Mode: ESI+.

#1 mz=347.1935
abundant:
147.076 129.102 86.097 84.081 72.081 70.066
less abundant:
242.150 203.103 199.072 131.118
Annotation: Ion C14H27N4O6+, likely [M+H]+ of C14H26N4O6; structure open. (p = 0.96). Retention time: 0.7 min.
Candidates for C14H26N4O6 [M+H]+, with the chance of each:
  Ile-Gln-Ser, CCC(C)C(N)C(=O)NC(CCC(N)=O)C(=O)NC(CO)C(=O)O, p=6%
  Leu-Gln-Ser, CC(C)CC(N)C(=O)NC(CCC(N)=O)C(=O)NC(CO)C(=O)O, p=6%
  none of these, p=88%
Peaks:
  242.150 C11H20N3O3+
  203.103 C8H15N2O4+
  199.072 C8H11N2O4+
  147.076 C5H11N2O3+
  131.118 C6H15N2O+
  129.102 C6H13N2O+
  86.097 C5H12N+
  84.081 C5H10N+
  72.081 C4H10N+
  70.066 C4H8N+

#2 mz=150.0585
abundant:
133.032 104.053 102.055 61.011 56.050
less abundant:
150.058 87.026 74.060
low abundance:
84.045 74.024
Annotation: Neutral formula C5H11NO2S ([M+H]+); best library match Methionine, SMILES CSCCC(N)C(=O)O. Belongs to Organic acids and derivatives > Carboxylic acids and derivatives. Retention time: 0.8 min.
Peaks:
  150.058 C5H12NO2S+ precursor
  133.032 C5H9O2S+ loss of NH3
  104.053 C4H10NS+ loss of CH2O2
  102.055 C4H8NO2+ loss of CH4S
  87.026 C4H7S+ loss of CH5NO2
  84.045 C4H6NO+ loss of CH6OS
  74.060 C3H8NO+ loss of C2H4OS
  74.024 C2H4NO2+ loss of C3H8S
  61.011 C2H5S+ loss of C3H7NO2
  56.050 C3H6N+ loss of C2H6O2S

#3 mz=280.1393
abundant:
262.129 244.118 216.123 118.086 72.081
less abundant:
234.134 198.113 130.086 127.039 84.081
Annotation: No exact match. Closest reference: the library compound, CC(C)(C)C(N)C(=O)OCC(=O)C(O)C(O)C(O)CO ([M+H]+ 294.1547), shifted by -14.0157 (-CH2). Ion C11H22NO7+, neutral C11H21NO7. Suggests one CH2 fewer (demethylated form or lower homolog). Treat the relationship as a lead only. Retention time: 0.8 min.
Peaks:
  262.129 C11H20NO6+ loss of H2O
  244.118 C11H18NO5+ loss of 2 H2O
  234.134 C10H20NO5+ loss of CH2O2
  216.123 C10H18NO4+ loss of CH2O2 + H2O
  198.113 C10H16NO3+ loss of CH6O4
  130.086 C6H12NO2+
  118.086 C5H12NO2+
  84.081 C5H10N+
  72.081 C4H10N+

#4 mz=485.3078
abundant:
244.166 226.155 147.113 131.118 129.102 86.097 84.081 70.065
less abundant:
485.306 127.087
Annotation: Ion formula C22H41N6O6+; adduct and structure open. (p = 0.92). Retention time: 0.8 min.
Peaks:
  485.306 C22H41N6O6+ precursor
  244.166 C11H22N3O3+
  226.155 C11H20N3O2+
  147.113 C6H15N2O2+
  131.118 C6H15N2O+
  129.102 C6H13N2O+
  127.087 C6H11N2O+
  86.097 C5H12N+
  84.081 C5H10N+
  70.065 C4H8N+

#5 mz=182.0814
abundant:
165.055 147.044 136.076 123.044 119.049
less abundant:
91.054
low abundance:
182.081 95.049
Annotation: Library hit: Tyrosine; C9H11NO3; [M+H]+; NC(Cc1ccc(O)cc1)C(=O)O. Class: Carboxylic acids and derivatives. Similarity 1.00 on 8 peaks. Retention time: 0.8 min.
Peaks:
  182.081 C9H12NO3+ precursor
  165.055 C9H9O3+ loss of NH3
  147.044 C9H7O2+ loss of H2O + NH3
  136.076 C8H10NO+ loss of CH2O2
  123.044 C7H7O2+ loss of C2H5NO
  119.049 C8H7O+ loss of CH5NO2
  95.049 C6H7O+ loss of C3H5NO2
  91.054 C7H7+ loss of C2H5NO3

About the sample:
Organism: Bacteroides thetaiotaomicron
MS platform: Q Exactive
Preparation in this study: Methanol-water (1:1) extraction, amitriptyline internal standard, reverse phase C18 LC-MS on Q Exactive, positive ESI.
This injection: strain: VPI-5482; method: C18 reverse phase, positive ESI, Q Exactive; material: culture supernatant; medium: diluted BHI; extract: methanol-water (1:1); time: 6 h; setting: anaerobic; dose: 10 uL; treatment: none (BHI only)
Project: Bacteroides thetaiotaomicron
MassIVE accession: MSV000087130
